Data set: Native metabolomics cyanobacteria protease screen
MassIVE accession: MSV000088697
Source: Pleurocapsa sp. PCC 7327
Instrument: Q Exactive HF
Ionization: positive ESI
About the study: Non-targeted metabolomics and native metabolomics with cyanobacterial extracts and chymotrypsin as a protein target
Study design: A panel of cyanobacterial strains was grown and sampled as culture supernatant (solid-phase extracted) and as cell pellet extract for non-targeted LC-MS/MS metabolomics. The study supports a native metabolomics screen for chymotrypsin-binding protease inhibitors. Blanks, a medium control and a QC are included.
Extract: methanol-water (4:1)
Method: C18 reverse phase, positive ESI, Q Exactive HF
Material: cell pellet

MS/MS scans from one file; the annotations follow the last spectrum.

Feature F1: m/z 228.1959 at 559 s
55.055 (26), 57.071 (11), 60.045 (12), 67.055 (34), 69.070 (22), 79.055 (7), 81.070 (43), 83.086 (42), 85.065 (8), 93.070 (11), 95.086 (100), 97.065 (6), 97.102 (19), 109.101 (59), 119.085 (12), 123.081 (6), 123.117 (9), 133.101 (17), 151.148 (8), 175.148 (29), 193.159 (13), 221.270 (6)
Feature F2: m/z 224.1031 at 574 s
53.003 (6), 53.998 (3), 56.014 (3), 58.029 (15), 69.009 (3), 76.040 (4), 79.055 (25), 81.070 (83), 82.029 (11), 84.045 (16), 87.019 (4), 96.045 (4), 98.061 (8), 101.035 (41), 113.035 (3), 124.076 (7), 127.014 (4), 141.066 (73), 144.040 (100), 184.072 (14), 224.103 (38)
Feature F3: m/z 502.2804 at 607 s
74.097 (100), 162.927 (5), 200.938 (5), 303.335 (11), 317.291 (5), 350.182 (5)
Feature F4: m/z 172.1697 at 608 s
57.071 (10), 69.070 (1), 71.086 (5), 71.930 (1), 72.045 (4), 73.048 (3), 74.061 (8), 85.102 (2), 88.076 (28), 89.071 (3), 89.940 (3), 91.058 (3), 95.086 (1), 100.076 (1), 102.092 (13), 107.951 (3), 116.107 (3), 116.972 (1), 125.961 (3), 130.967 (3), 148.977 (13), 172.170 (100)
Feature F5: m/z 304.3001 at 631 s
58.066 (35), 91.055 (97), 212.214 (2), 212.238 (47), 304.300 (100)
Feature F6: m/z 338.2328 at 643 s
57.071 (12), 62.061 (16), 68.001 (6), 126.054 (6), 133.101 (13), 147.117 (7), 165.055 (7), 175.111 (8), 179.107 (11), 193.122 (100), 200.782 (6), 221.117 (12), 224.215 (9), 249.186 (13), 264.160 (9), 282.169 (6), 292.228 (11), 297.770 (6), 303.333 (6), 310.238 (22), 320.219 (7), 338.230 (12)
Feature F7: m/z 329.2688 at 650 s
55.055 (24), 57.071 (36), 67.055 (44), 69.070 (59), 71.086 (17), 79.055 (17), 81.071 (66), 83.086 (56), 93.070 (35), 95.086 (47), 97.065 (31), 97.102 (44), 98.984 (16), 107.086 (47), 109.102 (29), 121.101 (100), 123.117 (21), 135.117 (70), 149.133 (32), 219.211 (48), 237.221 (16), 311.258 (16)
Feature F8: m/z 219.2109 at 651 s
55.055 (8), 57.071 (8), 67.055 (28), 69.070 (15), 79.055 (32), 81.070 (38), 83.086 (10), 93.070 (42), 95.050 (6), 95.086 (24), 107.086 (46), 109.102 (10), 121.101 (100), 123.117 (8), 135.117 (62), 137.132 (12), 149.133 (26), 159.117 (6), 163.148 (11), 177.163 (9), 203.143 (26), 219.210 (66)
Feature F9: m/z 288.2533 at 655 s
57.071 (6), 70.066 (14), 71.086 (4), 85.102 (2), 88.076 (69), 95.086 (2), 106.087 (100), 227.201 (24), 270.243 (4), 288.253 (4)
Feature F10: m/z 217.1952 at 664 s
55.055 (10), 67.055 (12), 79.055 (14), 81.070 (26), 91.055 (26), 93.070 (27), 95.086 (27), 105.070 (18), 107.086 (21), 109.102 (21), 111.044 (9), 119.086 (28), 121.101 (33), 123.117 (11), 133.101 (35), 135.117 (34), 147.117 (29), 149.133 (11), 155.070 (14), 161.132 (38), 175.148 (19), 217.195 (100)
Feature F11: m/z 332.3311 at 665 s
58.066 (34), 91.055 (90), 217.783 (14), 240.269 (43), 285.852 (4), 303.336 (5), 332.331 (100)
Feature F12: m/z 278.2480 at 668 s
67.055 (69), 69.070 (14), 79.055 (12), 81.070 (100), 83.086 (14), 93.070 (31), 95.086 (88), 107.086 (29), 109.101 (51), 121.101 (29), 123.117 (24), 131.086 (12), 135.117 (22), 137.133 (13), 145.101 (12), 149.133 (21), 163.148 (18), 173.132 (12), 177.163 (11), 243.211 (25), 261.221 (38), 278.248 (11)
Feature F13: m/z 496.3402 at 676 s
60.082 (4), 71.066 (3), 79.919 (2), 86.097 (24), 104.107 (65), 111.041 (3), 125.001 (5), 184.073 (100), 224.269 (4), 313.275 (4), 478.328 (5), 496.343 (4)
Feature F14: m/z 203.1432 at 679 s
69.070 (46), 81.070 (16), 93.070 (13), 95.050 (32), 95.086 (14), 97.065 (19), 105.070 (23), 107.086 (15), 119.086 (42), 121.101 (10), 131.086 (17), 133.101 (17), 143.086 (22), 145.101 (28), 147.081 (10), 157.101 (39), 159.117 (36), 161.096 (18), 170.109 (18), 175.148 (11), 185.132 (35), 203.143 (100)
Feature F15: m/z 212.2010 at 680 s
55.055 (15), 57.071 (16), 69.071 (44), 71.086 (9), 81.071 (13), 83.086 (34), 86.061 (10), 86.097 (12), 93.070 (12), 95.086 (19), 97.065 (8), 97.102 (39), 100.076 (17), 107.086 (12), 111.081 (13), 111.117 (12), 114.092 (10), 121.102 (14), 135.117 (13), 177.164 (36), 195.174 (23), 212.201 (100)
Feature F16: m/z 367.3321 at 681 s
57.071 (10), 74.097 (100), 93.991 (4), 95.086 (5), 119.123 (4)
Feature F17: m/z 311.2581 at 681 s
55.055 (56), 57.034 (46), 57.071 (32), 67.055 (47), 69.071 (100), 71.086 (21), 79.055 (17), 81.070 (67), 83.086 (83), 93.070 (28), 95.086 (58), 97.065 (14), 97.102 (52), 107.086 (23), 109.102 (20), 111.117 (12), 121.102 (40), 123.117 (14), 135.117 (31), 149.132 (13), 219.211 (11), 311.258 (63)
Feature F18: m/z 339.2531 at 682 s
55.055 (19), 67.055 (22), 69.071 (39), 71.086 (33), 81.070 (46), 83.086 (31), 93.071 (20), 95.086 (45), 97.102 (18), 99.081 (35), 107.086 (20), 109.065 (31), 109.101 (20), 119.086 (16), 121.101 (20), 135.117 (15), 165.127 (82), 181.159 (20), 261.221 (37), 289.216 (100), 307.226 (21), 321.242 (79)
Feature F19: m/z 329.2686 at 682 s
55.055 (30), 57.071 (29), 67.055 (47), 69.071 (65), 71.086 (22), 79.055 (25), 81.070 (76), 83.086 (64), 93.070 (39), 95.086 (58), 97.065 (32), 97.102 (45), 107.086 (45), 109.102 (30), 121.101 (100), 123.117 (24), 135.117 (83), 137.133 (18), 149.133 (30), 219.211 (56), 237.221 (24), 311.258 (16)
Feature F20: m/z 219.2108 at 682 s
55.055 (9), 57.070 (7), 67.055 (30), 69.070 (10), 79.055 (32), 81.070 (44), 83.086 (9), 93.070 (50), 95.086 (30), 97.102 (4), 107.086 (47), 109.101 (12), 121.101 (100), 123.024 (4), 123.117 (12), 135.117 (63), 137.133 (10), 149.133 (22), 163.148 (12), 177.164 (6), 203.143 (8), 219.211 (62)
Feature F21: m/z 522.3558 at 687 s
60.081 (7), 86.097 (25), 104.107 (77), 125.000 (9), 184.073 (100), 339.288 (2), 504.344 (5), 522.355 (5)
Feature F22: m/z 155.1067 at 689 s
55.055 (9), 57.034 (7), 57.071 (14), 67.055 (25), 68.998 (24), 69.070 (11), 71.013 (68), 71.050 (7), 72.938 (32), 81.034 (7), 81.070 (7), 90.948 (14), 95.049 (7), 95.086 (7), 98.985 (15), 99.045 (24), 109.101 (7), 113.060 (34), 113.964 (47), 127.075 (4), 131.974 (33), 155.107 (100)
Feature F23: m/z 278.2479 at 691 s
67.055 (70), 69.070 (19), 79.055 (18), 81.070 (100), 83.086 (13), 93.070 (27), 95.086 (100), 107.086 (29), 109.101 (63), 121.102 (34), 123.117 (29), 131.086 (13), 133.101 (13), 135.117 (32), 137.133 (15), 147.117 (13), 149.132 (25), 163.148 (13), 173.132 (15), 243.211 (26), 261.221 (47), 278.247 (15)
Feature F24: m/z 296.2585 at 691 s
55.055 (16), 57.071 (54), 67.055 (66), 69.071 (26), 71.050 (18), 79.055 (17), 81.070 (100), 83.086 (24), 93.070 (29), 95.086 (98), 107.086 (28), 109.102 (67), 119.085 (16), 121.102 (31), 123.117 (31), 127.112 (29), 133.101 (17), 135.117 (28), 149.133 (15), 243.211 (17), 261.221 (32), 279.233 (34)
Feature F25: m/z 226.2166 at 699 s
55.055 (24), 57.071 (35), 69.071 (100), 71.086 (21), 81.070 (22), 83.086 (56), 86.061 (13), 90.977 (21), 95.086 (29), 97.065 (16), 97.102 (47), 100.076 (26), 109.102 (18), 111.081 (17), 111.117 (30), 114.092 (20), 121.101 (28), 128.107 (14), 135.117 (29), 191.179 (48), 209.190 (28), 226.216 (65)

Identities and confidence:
F1 (228.1959): The ion is C13H26NO2+. Confidence 1.00.
Assigned peaks: 193.159: C13H21O+ loss of H2O + NH3; 175.148: C13H19+ loss of 2 H2O + NH3; 133.101: C10H13+ loss of C3H13NO2; 123.117: C9H15+; 123.081: C8H11O+; 119.085: C9H11+; 109.101: C8H13+; 97.102: C7H13+; 97.065: C6H9O+; 95.086: C7H11+; 93.070: C7H9+; 85.065: C5H9O+; 83.086: C6H11+; 81.070: C6H9+; 79.055: C6H7+; 69.070: C5H9+; 67.055: C5H7+; 60.045: C2H6NO+; 57.071: C4H9+; 55.055: C4H7+
F2 (224.1031): Ion C10H14N3O3+, likely [M+H]+ of C10H13N3O3; structure open. Confidence 0.97.
Assigned peaks: 224.103: C10H14N3O3+ (precursor); 184.072: C7H10N3O3+ loss of C3H4; 144.040: C4H6N3O3+ loss of C6H8; 141.066: C6H9N2O2+ loss of C4H5NO; 124.076: C7H10NO+; 101.035: C3H5N2O2+; 98.061: C5H8NO+; 84.045: C4H6NO+; 82.029: C4H4NO+; 81.070: C6H9+; 79.055: C6H7+; 58.029: C2H4NO+; 53.003: C3HO+
F3 (502.2804): Unassigned.
F4 (172.1697): Ion C10H22NO+, likely [M+H]+ of C10H21NO; structure open.
Assigned peaks: 172.170: C10H22NO+ (precursor); 116.107: C6H14NO+ loss of C4H8; 102.092: C5H12NO+ loss of C5H10; 100.076: C5H10NO+ loss of C5H12; 95.086: C7H11+ loss of C3H11NO; 88.076: C4H10NO+ loss of C6H12; 85.102: C6H13+ loss of C4H9NO; 74.061: C3H8NO+ loss of C7H14; 72.045: C3H6NO+; 71.086: C5H11+; 69.070: C5H9+; 57.071: C4H9+
Chance of each structure for C10H21NO [M+H]+: Decanamide, CCCCCCCCCC(N)=O: 0.42; other: 0.58
F5 (304.3001): Benzododecinium, CCCCCCCCCCCC[N+](C)(C)Cc1ccccc1 or a close isomer (C21H38N, [M]+). Likely class: Benzene and substituted derivatives.
Assigned peaks: 304.300: C21H38N+ (precursor); 212.238: C14H30N+ loss of C7H8; 91.055: C7H7+; 58.066: C3H8N+
Chance of each structure for C21H38N [M]+: Benzododecinium, CCCCCCCCCCCC[N+](C)(C)Cc1ccccc1: 0.97; other: 0.03
F6 (338.2328): The ion is C19H32NO4+.
Assigned peaks: 338.230: C19H32NO4+ (precursor); 310.238: C18H32NO3+ loss of CO; 292.228: C18H30NO2+ loss of CH2O2; 264.160: C15H22NO3+ loss of C4H10O; 249.186: C16H25O2+ loss of C3H7NO2; 193.122: C12H17O2+; 179.107: C11H15O2+; 165.055: C9H9O3+; 147.117: C11H15+; 133.101: C10H13+; 62.061: C2H8NO+; 57.071: C4H9+
F7 (329.2688): Lipid MG 16:1 (C19H36O4, [M+H]+); chains and positions are not fixed. Confidence 0.98.
Assigned peaks: 219.211: C16H27+; 149.133: C11H17+; 135.117: C10H15+; 123.117: C9H15+; 121.101: C9H13+; 109.102: C8H13+; 107.086: C8H11+; 97.102: C7H13+; 97.065: C6H9O+; 95.086: C7H11+; 93.070: C7H9+; 83.086: C6H11+; 81.071: C6H9+; 79.055: C6H7+; 71.086: C5H11+; 69.070: C5H9+; 67.055: C5H7+; 57.071: C4H9+; 55.055: C4H7+
F8 (219.2109): The ion is C16H27+. Confidence 1.00. May be an in-source fragment of F7.
Assigned peaks: 219.210: C16H27+ (precursor); 163.148: C12H19+ loss of C4H8; 149.133: C11H17+ loss of C5H10; 137.132: C10H17+ loss of C6H10; 135.117: C10H15+ loss of C6H12; 123.117: C9H15+ loss of C7H12; 121.101: C9H13+ loss of C7H14; 109.102: C8H13+; 107.086: C8H11+; 95.086: C7H11+; 93.070: C7H9+; 83.086: C6H11+; 81.070: C6H9+; 79.055: C6H7+; 69.070: C5H9+; 67.055: C5H7+; 57.071: C4H9+; 55.055: C4H7+
F9 (288.2533): Putatively Lauryl diethanolamide (C16H33NO3, [M+H]+): CCCCCCCCCCCC(=O)N(CCO)CCO The spectrum does not place double bonds or branches. (Fatty Acyls).
Assigned peaks: 288.253: C16H34NO3+ (precursor); 270.243: C16H32NO2+ loss of H2O; 227.201: C14H27O2+ loss of C2H7NO; 106.087: C4H12NO2+; 95.086: C7H11+; 88.076: C4H10NO+; 85.102: C6H13+; 71.086: C5H11+; 70.066: C4H8N+; 57.071: C4H9+
F10 (217.1952): The ion is C16H25+. Confidence 1.00.
Assigned peaks: 217.195: C16H25+ (precursor); 175.148: C13H19+ loss of C3H6; 161.132: C12H17+ loss of C4H8; 149.133: C11H17+ loss of C5H8; 147.117: C11H15+ loss of C5H10; 135.117: C10H15+ loss of C6H10; 133.101: C10H13+ loss of C6H12; 123.117: C9H15+ loss of C7H10; 121.101: C9H13+ loss of C7H12; 119.086: C9H11+ loss of C7H14; 109.102: C8H13+; 107.086: C8H11+; 105.070: C8H9+; 95.086: C7H11+; 93.070: C7H9+; 91.055: C7H7+; 81.070: C6H9+; 79.055: C6H7+; 67.055: C5H7+; 55.055: C4H7+
F11 (332.3311): Benzyl-dimethyl-tetradecylammonium, CCCCCCCCCCCCCC[N+](C)(C)Cc1ccccc1 or a close isomer (C23H42N, [M]+).
Assigned peaks: 332.331: C23H42N+ (precursor); 240.269: C16H34N+ loss of C7H8; 91.055: C7H7+; 58.066: C3H8N+
Chance of each structure for C23H42N [M]+: Benzyl-dimethyl-tetradecylammonium, CCCCCCCCCCCCCC[N+](C)(C)Cc1ccccc1: 0.95; other: 0.05
F12 (278.2480): The ion is C18H32NO+. Likely class: Fatty Acyls. Confidence 0.98.
Assigned peaks: 278.248: C18H32NO+ (precursor); 243.211: C18H27+ loss of H2O + NH3; 163.148: C12H19+; 149.133: C11H17+; 145.101: C11H13+; 137.133: C10H17+; 135.117: C10H15+; 131.086: C10H11+; 123.117: C9H15+; 121.101: C9H13+; 109.101: C8H13+; 107.086: C8H11+; 95.086: C7H11+; 93.070: C7H9+; 83.086: C6H11+; 81.070: C6H9+; 79.055: C6H7+; 69.070: C5H9+; 67.055: C5H7+
F13 (496.3402): Fragments are those of a lysophosphatidylcholine. Mass fits LPC 16:0, C24H50NO7P, as [M+H]+. Branching and the place of the chain on the backbone are not determined.
Assigned peaks: 496.343: C24H51NO7P+ (precursor); 184.073: C5H15NO4P+; 125.001: C2H6O4P+; 104.107: C5H14NO+; 86.097: C5H12N+
F14 (203.1432): The ion is C14H19O+.
Assigned peaks: 203.143: C14H19O+ (precursor); 185.132: C14H17+ loss of H2O; 175.148: C13H19+ loss of CO; 170.109: C13H14+•; 161.096: C11H13O+ loss of C3H6; 159.117: C12H15+ loss of C2H4O; 157.101: C12H13+ loss of C2H6O; 147.081: C10H11O+ loss of C4H8; 145.101: C11H13+ loss of C3H6O; 143.086: C11H11+ loss of C3H8O; 133.101: C10H13+ loss of C4H6O; 131.086: C10H11+ loss of C4H8O; 121.101: C9H13+ loss of C5H6O; 119.086: C9H11+ loss of C5H8O; 107.086: C8H11+ loss of C6H8O; 105.070: C8H9+ loss of C6H10O; 97.065: C6H9O+; 95.086: C7H11+; 95.050: C6H7O+; 93.070: C7H9+; 81.070: C6H9+; 69.070: C5H9+
F15 (212.2010): The ion is C13H26NO+.
Assigned peaks: 212.201: C13H26NO+ (precursor); 177.164: C13H21+ loss of H2O + NH3; 135.117: C10H15+ loss of C3H11NO; 114.092: C6H12NO+ loss of C7H14; 111.117: C8H15+; 111.081: C7H11O+; 107.086: C8H11+; 100.076: C5H10NO+; 97.102: C7H13+; 97.065: C6H9O+; 95.086: C7H11+; 93.070: C7H9+; 86.097: C5H12N+; 86.061: C4H8NO+; 83.086: C6H11+; 81.071: C6H9+; 71.086: C5H11+; 69.071: C5H9+; 57.071: C4H9+; 55.055: C4H7+
F16 (367.3321): The ion is C22H43N2O2+. Confidence 0.91.
Assigned peaks: 95.086: C7H11+; 74.097: C4H12N+; 57.071: C4H9+
F17 (311.2581): The ion is C19H35O3+. Likely class: Glycerolipids. Confidence 1.00.
Assigned peaks: 311.258: C19H35O3+ (precursor); 219.211: C16H27+ loss of C3H8O3; 149.132: C11H17+; 135.117: C10H15+; 123.117: C9H15+; 121.102: C9H13+; 111.117: C8H15+; 109.102: C8H13+; 107.086: C8H11+; 97.102: C7H13+; 97.065: C6H9O+; 95.086: C7H11+; 93.070: C7H9+; 83.086: C6H11+; 81.070: C6H9+; 79.055: C6H7+; 71.086: C5H11+; 69.071: C5H9+; 67.055: C5H7+; 57.071: C4H9+; 57.034: C3H5O+; 55.055: C4H7+
F18 (339.2531): Ion C20H35O4+, likely [M+H]+ of C20H34O4; structure open. Confidence 0.97.
Assigned peaks: 289.216: C19H29O2+ loss of CH6O2; 181.159: C12H21O+; 165.127: C11H17O+; 135.117: C10H15+; 121.101: C9H13+; 119.086: C9H11+; 109.101: C8H13+; 109.065: C7H9O+; 107.086: C8H11+; 99.081: C6H11O+; 97.102: C7H13+; 95.086: C7H11+; 93.071: C7H9+; 83.086: C6H11+; 81.070: C6H9+; 71.086: C5H11+; 69.071: C5H9+; 67.055: C5H7+; 55.055: C4H7+
F19 (329.2686): Lipid MG 16:1 (C19H36O4, [M+H]+); chains and positions are not fixed.
Assigned peaks: 237.221: C16H29O+ loss of C3H8O3; 219.211: C16H27+; 149.133: C11H17+; 137.133: C10H17+; 135.117: C10H15+; 123.117: C9H15+; 121.101: C9H13+; 109.102: C8H13+; 107.086: C8H11+; 97.102: C7H13+; 97.065: C6H9O+; 95.086: C7H11+; 93.070: C7H9+; 83.086: C6H11+; 81.070: C6H9+; 79.055: C6H7+; 71.086: C5H11+; 69.071: C5H9+; 67.055: C5H7+; 57.071: C4H9+; 55.055: C4H7+
F20 (219.2108): The ion is C16H27+. Confidence 1.00.
Assigned peaks: 219.211: C16H27+ (precursor); 177.164: C13H21+ loss of C3H6; 163.148: C12H19+ loss of C4H8; 149.133: C11H17+ loss of C5H10; 137.133: C10H17+ loss of C6H10; 135.117: C10H15+ loss of C6H12; 123.117: C9H15+ loss of C7H12; 121.101: C9H13+ loss of C7H14; 109.101: C8H13+; 107.086: C8H11+; 97.102: C7H13+; 95.086: C7H11+; 93.070: C7H9+; 83.086: C6H11+; 81.070: C6H9+; 79.055: C6H7+; 69.070: C5H9+; 67.055: C5H7+; 57.070: C4H9+; 55.055: C4H7+
F21 (522.3558): Lipid: LPC 18:1 (C26H52NO7P, [M+H]+).
Assigned peaks: 522.355: C26H53NO7P+ (precursor); 184.073: C5H15NO4P+; 125.000: C2H6O4P+; 104.107: C5H14NO+; 86.097: C5H12N+; 60.081: C3H10N+
F22 (155.1067): Ion C9H15O2+, likely [M+H]+ of C9H14O2; structure open.
Assigned peaks: 155.107: C9H15O2+ (precursor); 127.075: C7H11O2+ loss of C2H4; 113.060: C6H9O2+ loss of C3H6; 109.101: C8H13+ loss of CH2O2; 99.045: C5H7O2+ loss of C4H8; 95.086: C7H11+ loss of C2H4O2; 95.049: C6H7O+ loss of C3H8O; 81.070: C6H9+ loss of C3H6O2; 81.034: C5H5O+ loss of C4H10O; 71.050: C4H7O+ loss of C5H8O; 71.013: C3H3O2+ loss of C6H12; 69.070: C5H9+ loss of C4H6O2; 68.998: C3HO2+ loss of C6H14; 67.055: C5H7+ loss of C4H8O2; 57.071: C4H9+ loss of C5H6O2; 57.034: C3H5O+ loss of C6H10O; 55.055: C4H7+
F23 (278.2479): The ion is C18H32NO+. Likely class: Fatty Acyls. Confidence 0.98.
Assigned peaks: 278.247: C18H32NO+ (precursor); 243.211: C18H27+ loss of H2O + NH3; 163.148: C12H19+; 149.132: C11H17+; 147.117: C11H15+; 137.133: C10H17+; 135.117: C10H15+; 133.101: C10H13+; 131.086: C10H11+; 123.117: C9H15+; 121.102: C9H13+; 109.101: C8H13+; 107.086: C8H11+; 95.086: C7H11+; 93.070: C7H9+; 83.086: C6H11+; 81.070: C6H9+; 79.055: C6H7+; 69.070: C5H9+; 67.055: C5H7+
F24 (296.2585): The ion is C18H34NO2+.
Assigned peaks: 279.233: C18H31O2+ loss of NH3; 243.211: C18H27+ loss of 2 H2O + NH3; 149.133: C11H17+; 135.117: C10H15+; 133.101: C10H13+; 127.112: C8H15O+; 123.117: C9H15+; 121.102: C9H13+; 119.085: C9H11+; 109.102: C8H13+; 107.086: C8H11+; 95.086: C7H11+; 93.070: C7H9+; 83.086: C6H11+; 81.070: C6H9+; 79.055: C6H7+; 71.050: C4H7O+; 69.071: C5H9+; 67.055: C5H7+; 57.071: C4H9+; 55.055: C4H7+
F25 (226.2166): The ion is C14H28NO+.
Assigned peaks: 226.216: C14H28NO+ (precursor); 191.179: C14H23+ loss of H2O + NH3; 128.107: C7H14NO+ loss of C7H14; 121.101: C9H13+; 114.092: C6H12NO+; 111.117: C8H15+; 111.081: C7H11O+; 109.102: C8H13+; 100.076: C5H10NO+; 97.102: C7H13+; 97.065: C6H9O+; 95.086: C7H11+; 86.061: C4H8NO+; 83.086: C6H11+; 81.070: C6H9+; 71.086: C5H11+; 69.071: C5H9+; 57.071: C4H9+; 55.055: C4H7+
